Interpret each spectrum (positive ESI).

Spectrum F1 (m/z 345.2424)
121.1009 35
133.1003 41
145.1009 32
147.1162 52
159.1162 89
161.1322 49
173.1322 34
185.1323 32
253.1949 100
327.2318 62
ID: Composition C22H33O3+; not identified further. Retention 271 s.
Assigned peaks: 327.2318 = C22H31O2+ loss of H2O | 253.1949 = C19H25+ loss of C3H8O3 | 185.1323 = C14H17+ | 173.1322 = C13H17+ | 161.1322 = C12H17+ | 159.1162 = C12H15+ | 147.1162 = C11H15+ | 145.1009 = C11H13+ | 133.1003 = C10H13+ | 121.1009 = C9H13+

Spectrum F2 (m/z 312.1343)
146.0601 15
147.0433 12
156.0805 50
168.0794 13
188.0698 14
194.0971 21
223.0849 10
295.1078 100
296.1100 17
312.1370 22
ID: Composition C17H18N3O3+; not identified further. Retention 250 s.
Assigned peaks: 312.1370 = C17H18N3O3+ (precursor) | 295.1078 = C17H15N2O3+ loss of NH3 | 223.0849 = C14H11N2O+ loss of C3H7NO2 | 194.0971 = C14H12N+ | 188.0698 = C11H10NO2+ | 168.0794 = C12H10N+ | 156.0805 = C11H10N+ | 147.0433 = C9H7O2+ | 146.0601 = C9H8NO+

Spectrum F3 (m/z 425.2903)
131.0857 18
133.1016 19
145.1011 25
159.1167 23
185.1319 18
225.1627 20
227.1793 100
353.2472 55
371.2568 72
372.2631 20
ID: C24H41O6+; most likely C24H40O6 as [M+H]+. No structure assigned. Likely class: Steroids and steroid derivatives. Retention 277 s.
Assigned peaks: 371.2568 = C24H35O3+ loss of 3 H2O | 353.2472 = C24H33O2+ loss of H8O4 | 227.1793 = C17H23+ | 225.1627 = C17H21+ | 185.1319 = C14H17+ | 159.1167 = C12H15+ | 145.1011 = C11H13+ | 133.1016 = C10H13+ | 131.0857 = C10H11+
Chance of each structure for C24H40O6 [M+H]+: CC(CCC(=O)O)C1CCC2C3C(O)C(O)C4CC(O)CCC4(C)C3CC(O)C12C, p=0.17 | CC(CCC(=O)O)C1(O)CCC2C3C(O)CC4CC(O)CCC4(C)C3CC(O)C21C, p=0.12 | CC(CCC(=O)O)C1C(O)CC2C3C(O)CC4CC(O)CCC4(C)C3CC(O)C21C, p=0.08 | 1beta-Hydroxycholic acid, CC(CCC(=O)O)C1CCC2C3C(O)CC4CC(O)CC(O)C4(C)C3CC(O)C12C, p=0.08 | other, p=0.55

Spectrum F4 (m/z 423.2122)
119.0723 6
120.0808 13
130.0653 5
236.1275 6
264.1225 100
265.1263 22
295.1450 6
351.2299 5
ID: C21H31N2O7+; most likely C21H30N2O7 as [M+H]+. No structure assigned. Retention 254 s.
Assigned peaks: 351.2299 = C19H31N2O4+ loss of C2O3 | 295.1450 = C18H19N2O2+ | 264.1225 = C14H18NO4+ | 236.1275 = C13H18NO3+ | 130.0653 = C9H8N+ | 120.0808 = C8H10N+
Chance of each structure for C21H30N2O7 [M+H]+: CC(C)CC(NC(=O)C(Cc1ccccc1)NC(CCCC(=O)O)C(=O)O)C(=O)O (in silico), p=0.10 | CCC(C)C(NC(=O)C(Cc1ccccc1)NC(CCCC(=O)O)C(=O)O)C(=O)O (in silico), p=0.04 | other, p=0.86

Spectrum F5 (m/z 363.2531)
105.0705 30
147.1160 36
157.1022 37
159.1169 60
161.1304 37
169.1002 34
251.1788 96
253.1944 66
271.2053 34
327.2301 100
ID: Composition C22H35O4+; not identified further. Retention 274 s.
Assigned peaks: 327.2301 = C22H31O2+ loss of 2 H2O | 271.2053 = C19H27O+ loss of C3H8O3 | 253.1944 = C19H25+ | 251.1788 = C19H23+ | 169.1002 = C13H13+ | 159.1169 = C12H15+ | 147.1160 = C11H15+ | 105.0705 = C8H9+

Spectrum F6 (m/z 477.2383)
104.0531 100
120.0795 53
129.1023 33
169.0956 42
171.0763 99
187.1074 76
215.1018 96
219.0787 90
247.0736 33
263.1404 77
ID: C20H37N4O7S+; most likely C20H36N4O7S as [M+H]+. No structure assigned. Retention 202 s.
Assigned peaks: 215.1018 = C9H15N2O4+ | 187.1074 = C8H15N2O3+ | 171.0763 = C7H11N2O3+ | 169.0956 = C8H13N2O2+ | 129.1023 = C6H13N2O+ | 120.0795 = C8H10N+ | 104.0531 = C4H10NS+
Chance of each structure for C20H36N4O7S [M+H]+: CCC(C)C(NC(=O)C(CCSC)NC(=O)C(CC(=O)O)NC(=O)C(N)C(C)C)C(=O)O (in silico), p=0.07 | CSCCC(NC(=O)C(CC(=O)O)NC(=O)C(N)C(C)C)C(=O)NC(CC(C)C)C(=O)O (in silico), p=0.03 | other, p=0.90

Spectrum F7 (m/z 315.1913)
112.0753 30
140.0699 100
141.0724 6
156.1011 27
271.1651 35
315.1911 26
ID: C15H27N2O5+; most likely C15H26N2O5 as [M+H]+. No structure assigned. Retention 217 s.
Assigned peaks: 315.1911 = C15H27N2O5+ (precursor) | 271.1651 = C13H23N2O4+ loss of C2H4O | 156.1011 = C8H14NO2+ | 140.0699 = C7H10NO2+ | 112.0753 = C6H10NO+

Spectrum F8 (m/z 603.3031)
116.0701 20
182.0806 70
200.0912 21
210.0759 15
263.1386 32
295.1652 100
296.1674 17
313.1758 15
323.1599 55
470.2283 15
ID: C30H43N4O9+; most likely C30H42N4O9 as [M+H]+. No structure assigned. Retention 243 s.
Assigned peaks: 470.2283 = C25H32N3O6+ | 323.1599 = C16H23N2O5+ | 313.1758 = C15H25N2O5+ | 295.1652 = C15H23N2O4+ | 263.1386 = C14H19N2O3+ | 210.0759 = C10H12NO4+ | 200.0912 = C9H14NO4+ | 182.0806 = C9H12NO3+ | 116.0701 = C5H10NO2+

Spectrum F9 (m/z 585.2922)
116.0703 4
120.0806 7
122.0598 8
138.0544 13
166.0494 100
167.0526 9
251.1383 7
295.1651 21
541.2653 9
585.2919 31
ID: Not annotated. Retention 227 s.

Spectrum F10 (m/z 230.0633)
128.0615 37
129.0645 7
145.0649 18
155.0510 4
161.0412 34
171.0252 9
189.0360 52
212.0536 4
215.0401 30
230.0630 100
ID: Composition C13H12NOS+; not identified further. Retention 314 s.
Assigned peaks: 230.0630 = C13H12NOS+ (precursor) | 212.0536 = C13H10NS+ loss of H2O | 189.0360 = C11H9OS+ loss of C2H3N | 171.0252 = C11H7S+ loss of C2H5NO | 161.0412 = C10H9S+ loss of C3H3NO | 145.0649 = C10H9O+ loss of C3H3NS

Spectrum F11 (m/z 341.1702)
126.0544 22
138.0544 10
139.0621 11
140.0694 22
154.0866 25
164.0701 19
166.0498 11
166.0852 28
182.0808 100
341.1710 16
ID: Composition C16H25N2O6+; not identified further. Likely class: Carboxylic acids and derivatives. Retention 239 s.
Assigned peaks: 341.1710 = C16H25N2O6+ (precursor) | 182.0808 = C9H12NO3+ | 166.0852 = C9H12NO2+ | 166.0498 = C8H8NO3+ | 164.0701 = C9H10NO2+ | 154.0866 = C8H12NO2+ | 140.0694 = C7H10NO2+ | 138.0544 = C7H8NO2+ | 126.0544 = C6H8NO2+

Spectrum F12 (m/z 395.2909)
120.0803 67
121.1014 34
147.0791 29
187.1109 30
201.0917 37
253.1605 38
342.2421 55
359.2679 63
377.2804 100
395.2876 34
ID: C22H39N2O4+; most likely C22H38N2O4 as [M+H]+. No structure assigned. Retention 232 s.
Assigned peaks: 395.2876 = C22H39N2O4+ (precursor) | 377.2804 = C22H37N2O3+ loss of H2O | 359.2679 = C22H35N2O2+ loss of 2 H2O | 342.2421 = C22H32NO2+ loss of 2 H2O + NH3 | 201.0917 = C13H13O2+ | 187.1109 = C13H15O+ | 147.0791 = C10H11O+ | 121.1014 = C9H13+ | 120.0803 = C8H10N+

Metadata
Source: Mus musculus
Acquired on: maXis
Preparation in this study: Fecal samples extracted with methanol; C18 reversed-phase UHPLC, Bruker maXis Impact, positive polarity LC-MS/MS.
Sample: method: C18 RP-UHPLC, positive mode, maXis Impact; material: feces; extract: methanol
Project: SEED Mouse Fecal
